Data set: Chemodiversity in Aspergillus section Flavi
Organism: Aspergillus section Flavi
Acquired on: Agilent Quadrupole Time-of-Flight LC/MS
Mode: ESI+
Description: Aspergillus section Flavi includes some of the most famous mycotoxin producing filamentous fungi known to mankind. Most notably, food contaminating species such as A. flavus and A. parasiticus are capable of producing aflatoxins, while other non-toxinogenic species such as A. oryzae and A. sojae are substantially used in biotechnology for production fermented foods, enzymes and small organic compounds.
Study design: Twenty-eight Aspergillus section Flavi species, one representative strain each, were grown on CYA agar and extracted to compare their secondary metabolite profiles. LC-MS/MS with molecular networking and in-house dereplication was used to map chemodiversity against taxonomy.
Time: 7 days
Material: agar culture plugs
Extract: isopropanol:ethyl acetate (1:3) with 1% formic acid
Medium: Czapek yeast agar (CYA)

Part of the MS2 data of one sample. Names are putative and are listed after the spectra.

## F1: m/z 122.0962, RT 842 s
41.0381,53 = C3H5+
53.0378,73 = C4H5+
65.0383,29 = C5H5+
66.0326,15
66.0456,29
77.0384,100 = C6H5+
78.0327,16 = C5H4N+
79.0542,63 = C6H7+
91.0540,22 = C7H7+
92.0484,23 = C6H6N+
93.0685,20
106.0640,65 = C7H8N+
107.0723,22 = C7H9N+•
120.0791,18
## F2: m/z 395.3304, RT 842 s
69.0689,62 = C5H9+
83.0860,27 = C6H11+
125.1325,76 = C9H17+
215.1773,10
251.1784,31 = C19H23+
253.1965,13
269.1920,18
269.2263,16 = C20H29+
293.2258,13 = C22H29+
307.2402,15 = C23H31+
311.2349,40 = C22H31O+
348.8497,10
377.3208,32 = C28H41+
395.3304,100 = C28H43O+ precursor
## F3: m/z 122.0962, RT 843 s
41.0373,2
42.0333,1 = C2H4N+
53.0385,4 = C4H5+
77.0393,2 = C6H5+
79.0540,25 = C6H7+
81.0692,9 = C6H9+
82.0742,1
93.0564,1
95.0863,1
105.0710,2
106.0650,12 = C7H8N+
107.0728,14 = C7H9N+•
120.0806,2
122.0961,100 = C8H12N+ precursor
## F4: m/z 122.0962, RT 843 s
41.0381,15 = C3H5+
51.0227,23 = C4H3+
53.0383,37 = C4H5+
65.0373,11
66.0470,16
77.0384,100 = C6H5+
79.0542,72 = C6H7+
80.0490,20 = C5H6N+
80.0597,9
92.0492,19 = C6H6N+
106.0651,14 = C7H8N+
107.0733,9
120.0803,16
122.0966,13 = C8H12N+ precursor
## F5: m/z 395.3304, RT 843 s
69.0693,12 = C5H9+
83.0856,10 = C6H11+
173.1314,7 = C13H17+
175.1115,7 = C12H15O+
191.1794,8 = C14H23+
211.1486,9 = C16H19+
270.2327,12 = C20H30+•
283.2411,10 = C21H31+
305.2244,12
311.2388,15
323.1214,8
377.0922,7
377.3187,38 = C28H41+
395.3298,100 = C28H43O+ precursor
## F6: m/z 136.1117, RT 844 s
93.0707,10
93.0908,1
120.0812,7 = C8H10N+
121.0877,19 = C8H11N+•
136.1114,100 = C9H14N+ precursor
## F7: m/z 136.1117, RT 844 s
67.0177,6
77.0367,5
81.0686,14
120.0812,1
121.0884,100 = C8H11N+•
121.1195,4
136.1119,56 = C9H14N+ precursor
## F8: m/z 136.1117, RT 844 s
40.0291,15
41.0373,22
52.0304,25
65.0386,47 = C5H5+
66.0458,34
77.0384,100 = C6H5+
79.0539,76 = C6H7+
81.0563,18
92.0496,49 = C6H6N+
105.0572,13
106.0661,81
120.0809,67 = C8H10N+
121.0880,28 = C8H11N+•
134.0974,34
## F9: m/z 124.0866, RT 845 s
42.0331,100 = C2H4N+
42.0665,3
56.0493,2
59.0591,1
66.0329,5 = C4H4N+
83.0601,66 = C4H7N2+
83.1056,1
94.0640,1
107.0602,9 = C6H7N2+
124.0867,77 = C6H10N3+ precursor
## F10: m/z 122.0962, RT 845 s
41.0366,1
53.0382,6 = C4H5+
65.0384,5 = C5H5+
77.0382,5 = C6H5+
79.0536,21 = C6H7+
81.0696,8 = C6H9+
93.0574,2
93.0696,1 = C7H9+
94.0650,2 = C6H8N+
106.0640,14 = C7H8N+
107.0721,9 = C7H9N+•
122.0960,100 = C8H12N+ precursor
## F11: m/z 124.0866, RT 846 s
42.0330,71 = C2H4N+
42.0657,1
66.0327,6 = C4H4N+
81.0569,1
83.0599,78 = C4H7N2+
83.1061,1
84.0630,2
106.0641,1
107.0602,10 = C6H7N2+
108.0766,2
122.0583,1
124.0865,100 = C6H10N3+ precursor
## F12: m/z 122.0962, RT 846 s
41.0372,4
42.0326,1
51.0230,2 = C4H3+
53.0374,11 = C4H5+
55.0535,1
77.0380,3 = C6H5+
79.0536,32 = C6H7+
81.0693,6 = C6H9+
94.0625,1
96.0793,1
106.0638,5 = C7H8N+
107.0723,9 = C7H9N+•
122.0962,100 = C8H12N+ precursor

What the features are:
F1 (122.0962): The ion is C8H12N+. Class: Pyridines and derivatives.
F2 (395.3304): The ion is C28H43O+. Class: Steroids and steroid derivatives.
F3 (122.0962): The ion is C8H12N+. Class: Pyridines and derivatives.
F4 (122.0962): Ion C8H12N+, likely [M+H]+ of C8H11N; structure open. Class: Pyridines and derivatives.
Candidates for C8H11N [M+H]+, with the chance of each: 2,4,6-Trimethylpyridine, Cc1cc(C)nc(C)c1 (0.28); 2,3,6-trimethylpyridine, Cc1ccc(C)c(C)n1 (0.06); 2,3,5-Trimethylpyridine, Cc1cnc(C)c(C)c1 (0.04); not listed (0.62)
F5 (395.3304): The ion is C28H43O+. Class: Steroids and steroid derivatives.
Candidates for C28H42O [M+H]+, with the chance of each: dehydroergosterol, CC(C)C(C)C=CC(C)C1CCC2C3=CC=C4CC(O)CCC4(C)C3=CCC21C (0.10); C=C(CCC(C)C1CC=C2C3=C(CCC21C)C1(C)CCC(O)CC1=CC3)C(C)C (0.07); not listed (0.83)
F6 (136.1117): The ion is C9H14N+.
F7 (136.1117): The ion is C9H14N+.
F8 (136.1117): The ion is C9H14N+.
F9 (124.0866): The ion is C6H10N3+.
F10 (122.0962): The ion is C8H12N+. Class: Pyridines and derivatives.
F11 (124.0866): The ion is C6H10N3+.
F12 (122.0962): Ion C8H12N+, likely [M+H]+ of C8H11N; structure open. Class: Pyridines and derivatives.
Candidates for C8H11N [M+H]+, with the chance of each: 2,4,6-Trimethylpyridine, Cc1cc(C)nc(C)c1 (0.48); 2,3,6-trimethylpyridine, Cc1ccc(C)c(C)n1 (0.06); not listed (0.46)
